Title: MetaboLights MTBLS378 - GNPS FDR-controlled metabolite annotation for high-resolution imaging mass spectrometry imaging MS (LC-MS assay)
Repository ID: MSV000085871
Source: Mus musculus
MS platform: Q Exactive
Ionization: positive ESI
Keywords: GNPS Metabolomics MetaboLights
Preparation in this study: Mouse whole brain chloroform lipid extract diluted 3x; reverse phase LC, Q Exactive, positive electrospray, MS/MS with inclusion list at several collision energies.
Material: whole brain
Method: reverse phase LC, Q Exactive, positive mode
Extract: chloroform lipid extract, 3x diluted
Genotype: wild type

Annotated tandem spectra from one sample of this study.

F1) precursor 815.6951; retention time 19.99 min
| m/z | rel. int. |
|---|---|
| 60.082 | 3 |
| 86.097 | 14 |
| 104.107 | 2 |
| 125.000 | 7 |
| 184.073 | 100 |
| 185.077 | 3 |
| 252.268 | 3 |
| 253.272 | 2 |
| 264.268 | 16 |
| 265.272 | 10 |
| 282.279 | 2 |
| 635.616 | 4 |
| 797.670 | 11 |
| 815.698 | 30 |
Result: Lipid SM 42:1;O2 (C47H95N2O6P, [M+H]+); chains and positions are not fixed. Confidence 0.90.
Assigned peaks: 815.698 = precursor; 125.000 = C2H6O4P+; 86.097 = C5H12N+

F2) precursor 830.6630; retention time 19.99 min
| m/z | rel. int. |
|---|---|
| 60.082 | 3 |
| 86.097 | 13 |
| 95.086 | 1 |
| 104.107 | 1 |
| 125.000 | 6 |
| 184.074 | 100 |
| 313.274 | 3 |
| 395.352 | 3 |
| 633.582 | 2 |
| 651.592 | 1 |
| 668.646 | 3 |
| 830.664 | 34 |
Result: Fragments are those of a phosphatidylcholine. Mass fits PC 39:1, C47H92NO8P, as [M+H]+.
Assigned peaks: 830.664 = precursor; 125.000 = C2H6O4P+; 86.097 = C5H12N+

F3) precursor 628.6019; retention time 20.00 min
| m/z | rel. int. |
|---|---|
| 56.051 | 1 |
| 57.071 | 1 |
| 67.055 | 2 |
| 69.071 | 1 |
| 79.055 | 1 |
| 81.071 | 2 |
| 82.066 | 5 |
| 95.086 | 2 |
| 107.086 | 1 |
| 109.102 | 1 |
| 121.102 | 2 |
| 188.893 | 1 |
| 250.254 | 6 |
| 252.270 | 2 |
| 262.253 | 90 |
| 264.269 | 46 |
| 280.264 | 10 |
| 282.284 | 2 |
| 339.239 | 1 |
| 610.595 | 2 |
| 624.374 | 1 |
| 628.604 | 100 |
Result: The ion is C42H78NO2+. Confidence 0.99.
Assigned peaks: 628.604 = precursor; 280.264 = C18H34NO+; 264.269 = C18H34N+; 262.253 = C18H32N+; 250.254 = C17H32N+; 82.066 = C5H8N+

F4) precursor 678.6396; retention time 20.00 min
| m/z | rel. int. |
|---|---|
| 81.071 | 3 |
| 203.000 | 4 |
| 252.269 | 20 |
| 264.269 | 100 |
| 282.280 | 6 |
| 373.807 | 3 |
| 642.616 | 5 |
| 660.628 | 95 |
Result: Ion C43H84NO4+, likely [M+H]+ of C43H83NO4; structure open. Confidence 0.97.
Assigned peaks: 282.280 = C18H36NO+; 264.269 = C18H34N+; 252.269 = C17H34N+

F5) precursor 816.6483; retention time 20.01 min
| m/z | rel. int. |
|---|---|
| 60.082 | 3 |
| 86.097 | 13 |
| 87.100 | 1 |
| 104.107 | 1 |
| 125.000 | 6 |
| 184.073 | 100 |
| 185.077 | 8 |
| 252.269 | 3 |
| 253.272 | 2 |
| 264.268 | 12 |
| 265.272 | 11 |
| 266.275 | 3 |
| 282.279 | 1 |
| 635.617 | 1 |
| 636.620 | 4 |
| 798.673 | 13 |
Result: Level 3: PC 38:1 | C46H90NO8P | [M+H]+. Sum composition; the individual chains are not resolved.
Assigned peaks: 125.000 = C2H6O4P+; 86.097 = C5H12N+

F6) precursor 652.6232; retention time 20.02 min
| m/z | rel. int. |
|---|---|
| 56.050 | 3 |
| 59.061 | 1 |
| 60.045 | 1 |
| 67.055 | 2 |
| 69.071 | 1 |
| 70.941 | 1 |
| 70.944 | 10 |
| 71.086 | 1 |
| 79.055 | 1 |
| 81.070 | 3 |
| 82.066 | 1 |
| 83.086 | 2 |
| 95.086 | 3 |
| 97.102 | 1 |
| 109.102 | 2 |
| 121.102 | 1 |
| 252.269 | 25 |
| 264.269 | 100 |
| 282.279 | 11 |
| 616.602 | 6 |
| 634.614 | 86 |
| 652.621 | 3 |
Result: Ion C41H82NO4+, likely [M+H]+ of C41H81NO4; structure open. Likely class: Sphingolipids. Confidence 0.93.
Assigned peaks: 652.621 = precursor; 634.614 = C41H80NO3+ (H2O lost); 282.279 = C18H36NO+; 264.269 = C18H34N+; 252.269 = C17H34N+

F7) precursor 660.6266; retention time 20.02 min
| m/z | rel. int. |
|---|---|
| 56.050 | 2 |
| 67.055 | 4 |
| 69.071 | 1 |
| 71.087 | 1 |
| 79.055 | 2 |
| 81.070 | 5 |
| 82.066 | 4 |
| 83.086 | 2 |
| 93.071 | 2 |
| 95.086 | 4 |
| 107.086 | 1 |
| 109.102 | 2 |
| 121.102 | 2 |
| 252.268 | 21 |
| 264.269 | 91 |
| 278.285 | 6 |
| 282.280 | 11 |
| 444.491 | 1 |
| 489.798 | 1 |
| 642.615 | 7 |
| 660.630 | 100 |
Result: Cer 18:1;O2/25:2, C43H81NO3, [M+H]+; ceramide by its class-specific fragments. Co-elutes with F4, which gives this ion as a fragment: possibly formed in the source.
Assigned peaks: 660.630 = precursor; 282.280 = C18H36NO+; 278.285 = C19H36N+; 264.269 = C18H34N+; 95.086 = C7H11+; 82.066 = C5H8N+; 81.070 = C6H9+; 67.055 = C5H7+

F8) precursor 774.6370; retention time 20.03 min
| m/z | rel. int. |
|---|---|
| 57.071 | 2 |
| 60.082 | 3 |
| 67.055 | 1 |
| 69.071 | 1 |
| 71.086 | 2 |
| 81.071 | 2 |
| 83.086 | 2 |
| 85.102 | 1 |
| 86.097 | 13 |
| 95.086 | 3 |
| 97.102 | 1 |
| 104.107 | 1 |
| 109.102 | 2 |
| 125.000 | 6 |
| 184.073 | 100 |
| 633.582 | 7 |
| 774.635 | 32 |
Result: ether phosphatidylcholine; PC O-36:1; C44H88NO7P; [M+H]+.
Assigned peaks: 774.635 = precursor; 633.582 = C41H77O4+; 125.000 = C2H6O4P+; 86.097 = C5H12N+

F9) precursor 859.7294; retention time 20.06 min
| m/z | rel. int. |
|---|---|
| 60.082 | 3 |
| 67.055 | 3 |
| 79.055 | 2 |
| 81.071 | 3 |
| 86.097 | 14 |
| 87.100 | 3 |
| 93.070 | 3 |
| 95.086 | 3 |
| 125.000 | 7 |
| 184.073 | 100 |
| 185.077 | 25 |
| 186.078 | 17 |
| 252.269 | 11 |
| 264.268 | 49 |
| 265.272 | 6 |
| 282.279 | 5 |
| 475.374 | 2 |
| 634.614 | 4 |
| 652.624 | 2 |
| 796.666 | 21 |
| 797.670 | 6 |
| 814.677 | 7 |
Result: Unknown.

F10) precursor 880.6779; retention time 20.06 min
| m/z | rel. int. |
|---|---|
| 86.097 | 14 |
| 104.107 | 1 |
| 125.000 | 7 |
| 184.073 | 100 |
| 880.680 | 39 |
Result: Ion C51H95NO8P+, likely [M+H]+ of C51H94NO8P; structure open. Likely class: Glycerophospholipids. Confidence 1.00.
Assigned peaks: 880.680 = precursor; 125.000 = C2H6O4P+; 86.097 = C5H12N+

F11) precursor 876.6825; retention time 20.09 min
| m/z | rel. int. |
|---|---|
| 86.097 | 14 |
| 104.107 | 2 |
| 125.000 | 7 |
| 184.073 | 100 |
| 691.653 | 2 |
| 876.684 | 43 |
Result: [M+H]+ of PC O-44:6, C52H94NO7P (rule-based lipid annotation). Sum composition; the individual chains are not resolved.
Assigned peaks: 876.684 = precursor; 125.000 = C2H6O4P+; 86.097 = C5H12N+

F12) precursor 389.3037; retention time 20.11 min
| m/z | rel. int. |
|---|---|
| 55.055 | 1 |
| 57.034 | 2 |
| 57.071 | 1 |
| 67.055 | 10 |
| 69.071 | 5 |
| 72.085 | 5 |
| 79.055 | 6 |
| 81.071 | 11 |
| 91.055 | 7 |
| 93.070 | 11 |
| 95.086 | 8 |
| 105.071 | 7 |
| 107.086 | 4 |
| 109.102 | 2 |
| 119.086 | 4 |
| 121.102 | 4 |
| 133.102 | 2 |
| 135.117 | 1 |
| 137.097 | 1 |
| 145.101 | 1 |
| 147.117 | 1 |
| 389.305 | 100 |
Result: The ion is C25H41O3+. Confidence 1.00.
Assigned peaks: 389.305 = precursor; 147.117 = C11H15+; 145.101 = C11H13+; 137.097 = C9H13O+; 135.117 = C10H15+; 133.102 = C10H13+; 121.102 = C9H13+; 119.086 = C9H11+; 109.102 = C8H13+; 107.086 = C8H11+; 105.071 = C8H9+; 95.086 = C7H11+; 93.070 = C7H9+; 91.055 = C7H7+; 81.071 = C6H9+; 79.055 = C6H7+; 69.071 = C5H9+; 67.055 = C5H7+; 57.071 = C4H9+; 57.034 = C3H5O+; 55.055 = C4H7+

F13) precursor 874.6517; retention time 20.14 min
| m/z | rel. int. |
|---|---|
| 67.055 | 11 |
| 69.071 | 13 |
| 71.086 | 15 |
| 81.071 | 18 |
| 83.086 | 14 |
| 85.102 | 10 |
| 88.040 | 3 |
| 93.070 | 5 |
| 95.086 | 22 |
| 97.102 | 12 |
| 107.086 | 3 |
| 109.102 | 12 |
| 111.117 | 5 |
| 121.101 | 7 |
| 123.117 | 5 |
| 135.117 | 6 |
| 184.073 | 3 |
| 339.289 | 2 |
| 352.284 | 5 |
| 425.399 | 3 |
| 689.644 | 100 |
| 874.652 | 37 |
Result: phosphatidylserine; PS 42:1; C48H92NO10P; [M+H]+.
Assigned peaks: 874.652 = precursor; 689.644 = C45H85O4+; 135.117 = C10H15+; 123.117 = C9H15+; 121.101 = C9H13+; 111.117 = C8H15+; 109.102 = C8H13+; 97.102 = C7H13+; 95.086 = C7H11+; 93.070 = C7H9+; 85.102 = C6H13+; 83.086 = C6H11+; 81.071 = C6H9+; 71.086 = C5H11+; 69.071 = C5H9+; 67.055 = C5H7+

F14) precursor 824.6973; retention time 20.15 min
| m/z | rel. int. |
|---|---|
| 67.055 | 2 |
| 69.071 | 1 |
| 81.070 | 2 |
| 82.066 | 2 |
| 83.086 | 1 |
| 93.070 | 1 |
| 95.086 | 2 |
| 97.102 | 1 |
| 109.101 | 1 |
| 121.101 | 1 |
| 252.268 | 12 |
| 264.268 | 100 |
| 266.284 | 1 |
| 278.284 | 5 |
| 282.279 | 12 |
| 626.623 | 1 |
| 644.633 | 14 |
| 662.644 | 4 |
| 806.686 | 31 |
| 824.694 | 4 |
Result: [M+H]+ of HexCer 18:1;O2/25:1, C49H93NO8 (rule-based lipid annotation).

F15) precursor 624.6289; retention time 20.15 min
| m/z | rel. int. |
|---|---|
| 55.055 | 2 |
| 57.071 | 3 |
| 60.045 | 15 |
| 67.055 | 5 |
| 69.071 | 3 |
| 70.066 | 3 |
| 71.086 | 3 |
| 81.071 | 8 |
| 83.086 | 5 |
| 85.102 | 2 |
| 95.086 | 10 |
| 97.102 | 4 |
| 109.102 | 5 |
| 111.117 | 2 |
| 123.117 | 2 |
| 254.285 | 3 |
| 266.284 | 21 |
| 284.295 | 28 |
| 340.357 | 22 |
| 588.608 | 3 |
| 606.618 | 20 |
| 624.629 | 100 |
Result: The ion is C40H82NO3+. Likely class: Sphingolipids. Confidence 1.00.
Assigned peaks: 624.629 = precursor; 606.618 = C40H80NO2+ (H2O lost); 588.608 = C40H78NO+ (2 H2O lost); 340.357 = C22H46NO+; 284.295 = C18H38NO+; 266.284 = C18H36N+; 254.285 = C17H36N+; 123.117 = C9H15+; 111.117 = C8H15+; 109.102 = C8H13+; 97.102 = C7H13+; 95.086 = C7H11+; 85.102 = C6H13+; 83.086 = C6H11+; 81.071 = C6H9+; 71.086 = C5H11+; 70.066 = C4H8N+; 69.071 = C5H9+; 67.055 = C5H7+; 60.045 = C2H6NO+; 57.071 = C4H9+; 55.055 = C4H7+

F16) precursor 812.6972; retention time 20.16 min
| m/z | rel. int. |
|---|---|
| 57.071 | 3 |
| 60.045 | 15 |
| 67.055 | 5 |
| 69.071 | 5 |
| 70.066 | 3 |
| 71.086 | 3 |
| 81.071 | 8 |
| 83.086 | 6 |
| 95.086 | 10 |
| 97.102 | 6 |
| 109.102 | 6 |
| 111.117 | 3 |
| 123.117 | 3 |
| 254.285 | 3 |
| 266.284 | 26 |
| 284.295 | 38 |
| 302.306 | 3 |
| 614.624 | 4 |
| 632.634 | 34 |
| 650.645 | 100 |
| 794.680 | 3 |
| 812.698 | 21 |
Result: Ion C48H94NO8+, likely [M+H]+ of C48H93NO8; structure open. Likely class: Sphingolipids. Confidence 0.92.
Assigned peaks: 812.698 = precursor; 650.645 = C42H84NO3+; 632.634 = C42H82NO2+; 614.624 = C42H80NO+; 284.295 = C18H38NO+; 266.284 = C18H36N+; 109.102 = C8H13+; 97.102 = C7H13+; 95.086 = C7H11+; 83.086 = C6H11+; 81.071 = C6H9+; 69.071 = C5H9+; 67.055 = C5H7+; 60.045 = C2H6NO+

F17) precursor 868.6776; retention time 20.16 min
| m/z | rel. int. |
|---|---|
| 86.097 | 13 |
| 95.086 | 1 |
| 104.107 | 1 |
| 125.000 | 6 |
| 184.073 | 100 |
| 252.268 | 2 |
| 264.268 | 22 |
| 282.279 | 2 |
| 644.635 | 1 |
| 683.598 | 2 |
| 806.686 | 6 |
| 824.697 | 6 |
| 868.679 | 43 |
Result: phosphatidylcholine; PC 42:3; C50H94NO8P; [M+H]+.
Assigned peaks: 868.679 = precursor; 125.000 = C2H6O4P+; 86.097 = C5H12N+

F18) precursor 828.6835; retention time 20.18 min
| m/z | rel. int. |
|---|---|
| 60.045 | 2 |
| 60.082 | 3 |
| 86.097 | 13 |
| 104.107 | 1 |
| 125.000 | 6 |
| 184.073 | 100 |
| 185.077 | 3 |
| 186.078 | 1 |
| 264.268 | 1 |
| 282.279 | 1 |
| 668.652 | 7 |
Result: Lipid: PC O-40:2 (C48H94NO7P, [M+H]+).
Assigned peaks: 125.000 = C2H6O4P+; 86.097 = C5H12N+

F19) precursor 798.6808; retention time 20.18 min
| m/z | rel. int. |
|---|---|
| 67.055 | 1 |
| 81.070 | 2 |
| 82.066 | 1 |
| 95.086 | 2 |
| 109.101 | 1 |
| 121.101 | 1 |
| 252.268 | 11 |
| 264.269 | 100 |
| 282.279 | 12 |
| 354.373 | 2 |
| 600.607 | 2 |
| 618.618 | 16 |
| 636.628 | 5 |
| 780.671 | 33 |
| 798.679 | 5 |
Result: HexCer 18:1;O2/23:0, C47H91NO8, [M+H]+; hexosylceramide by its class-specific fragments.
Assigned peaks: 798.679 = precursor; 780.671 = C47H90NO7+ (H2O lost); 264.269 = C18H34N+

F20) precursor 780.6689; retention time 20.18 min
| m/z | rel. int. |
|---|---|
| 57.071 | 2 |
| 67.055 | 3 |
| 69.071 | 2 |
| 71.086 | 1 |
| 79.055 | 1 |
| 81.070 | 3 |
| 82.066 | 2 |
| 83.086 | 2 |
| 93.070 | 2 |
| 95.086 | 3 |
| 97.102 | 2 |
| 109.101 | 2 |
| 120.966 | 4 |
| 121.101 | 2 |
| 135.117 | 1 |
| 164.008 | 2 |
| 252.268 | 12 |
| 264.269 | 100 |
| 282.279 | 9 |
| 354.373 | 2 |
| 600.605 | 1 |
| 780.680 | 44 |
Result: Ion C47H90NO7+, likely [M+H-H2O]+ of C47H91NO8; structure open. Likely class: Sphingolipids. Confidence 0.95.
Assigned peaks: 780.680 = precursor; 264.269 = C18H34N+

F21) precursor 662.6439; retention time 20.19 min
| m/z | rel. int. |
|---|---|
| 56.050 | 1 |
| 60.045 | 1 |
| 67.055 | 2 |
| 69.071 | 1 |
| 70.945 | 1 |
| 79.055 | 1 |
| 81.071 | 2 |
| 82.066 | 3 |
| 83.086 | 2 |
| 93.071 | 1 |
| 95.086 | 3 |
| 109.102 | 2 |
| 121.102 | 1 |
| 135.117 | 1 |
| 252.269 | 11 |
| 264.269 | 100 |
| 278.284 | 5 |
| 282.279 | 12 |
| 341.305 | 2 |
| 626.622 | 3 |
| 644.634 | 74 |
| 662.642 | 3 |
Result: [M+H]+ of Cer 18:1;O2/25:1, C43H83NO3 (rule-based lipid annotation). Double-bond positions are not determined.
Assigned peaks: 662.642 = precursor; 644.634 = C43H82NO2+ (H2O lost); 278.284 = C19H36N+; 264.269 = C18H34N+; 252.269 = C17H34N+

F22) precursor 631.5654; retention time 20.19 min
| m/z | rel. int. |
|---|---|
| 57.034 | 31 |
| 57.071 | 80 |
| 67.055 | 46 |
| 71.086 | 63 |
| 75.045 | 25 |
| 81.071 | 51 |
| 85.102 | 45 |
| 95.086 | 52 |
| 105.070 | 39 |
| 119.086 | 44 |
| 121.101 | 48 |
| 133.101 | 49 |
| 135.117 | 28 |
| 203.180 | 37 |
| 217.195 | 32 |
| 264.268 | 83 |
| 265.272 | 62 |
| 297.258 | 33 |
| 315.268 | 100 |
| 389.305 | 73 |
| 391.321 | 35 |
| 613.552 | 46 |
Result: The ion is C41H75O4+. Likely class: Glycerolipids. Confidence 1.00.
Assigned peaks: 391.321 = C25H43O3+; 315.268 = C22H35O+; 297.258 = C22H33+; 217.195 = C16H25+; 203.180 = C15H23+; 135.117 = C10H15+; 133.101 = C10H13+; 121.101 = C9H13+; 119.086 = C9H11+; 105.070 = C8H9+; 95.086 = C7H11+; 85.102 = C6H13+; 81.071 = C6H9+; 75.045 = C3H7O2+; 71.086 = C5H11+; 67.055 = C5H7+; 57.071 = C4H9+; 57.034 = C3H5O+

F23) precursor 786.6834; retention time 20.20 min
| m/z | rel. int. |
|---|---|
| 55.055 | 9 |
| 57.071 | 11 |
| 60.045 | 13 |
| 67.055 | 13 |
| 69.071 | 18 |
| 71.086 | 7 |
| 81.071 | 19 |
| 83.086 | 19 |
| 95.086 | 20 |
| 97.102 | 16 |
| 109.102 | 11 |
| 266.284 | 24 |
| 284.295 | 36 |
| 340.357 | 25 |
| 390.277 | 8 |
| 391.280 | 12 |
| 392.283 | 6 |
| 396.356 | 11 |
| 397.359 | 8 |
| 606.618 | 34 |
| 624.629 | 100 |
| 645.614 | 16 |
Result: Ion C46H92NO8+, likely [M+H]+ of C46H91NO8; structure open. Likely class: Sphingolipids. Confidence 0.94.
Assigned peaks: 624.629 = C40H82NO3+; 606.618 = C40H80NO2+; 392.283 = C23H38NO4+; 340.357 = C22H46NO+; 266.284 = C18H36N+; 109.102 = C8H13+; 97.102 = C7H13+; 95.086 = C7H11+; 83.086 = C6H11+; 81.071 = C6H9+; 71.086 = C5H11+; 69.071 = C5H9+; 67.055 = C5H7+; 60.045 = C2H6NO+; 57.071 = C4H9+; 55.055 = C4H7+

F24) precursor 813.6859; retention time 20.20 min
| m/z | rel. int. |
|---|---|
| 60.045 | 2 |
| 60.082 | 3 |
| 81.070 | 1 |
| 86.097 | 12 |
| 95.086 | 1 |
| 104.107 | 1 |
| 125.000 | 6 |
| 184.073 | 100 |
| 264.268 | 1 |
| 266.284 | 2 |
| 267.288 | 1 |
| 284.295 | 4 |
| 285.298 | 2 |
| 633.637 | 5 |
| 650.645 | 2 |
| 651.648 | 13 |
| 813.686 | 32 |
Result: [M+H]+ of SM 42:2;O2, C47H93N2O6P (rule-based lipid annotation).
Assigned peaks: 813.686 = precursor; 651.648 = C46H83O+; 633.637 = C46H81+; 125.000 = C2H6O4P+; 86.097 = C5H12N+

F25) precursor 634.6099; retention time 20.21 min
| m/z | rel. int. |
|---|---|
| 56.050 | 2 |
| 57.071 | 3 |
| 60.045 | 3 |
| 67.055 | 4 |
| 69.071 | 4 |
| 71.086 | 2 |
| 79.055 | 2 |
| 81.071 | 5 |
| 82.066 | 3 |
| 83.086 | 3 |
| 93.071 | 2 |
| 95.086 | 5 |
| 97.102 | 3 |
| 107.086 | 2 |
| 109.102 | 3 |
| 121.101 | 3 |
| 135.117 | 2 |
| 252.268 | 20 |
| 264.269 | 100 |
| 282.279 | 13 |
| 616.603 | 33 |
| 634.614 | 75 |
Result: ceramide; Cer 18:1;O2/23:1; C41H79NO3; [M+H]+.
Assigned peaks: 634.614 = precursor; 616.603 = C41H78NO2+ (H2O lost); 282.279 = C18H36NO+; 264.269 = C18H34N+; 95.086 = C7H11+; 81.071 = C6H9+; 67.055 = C5H7+
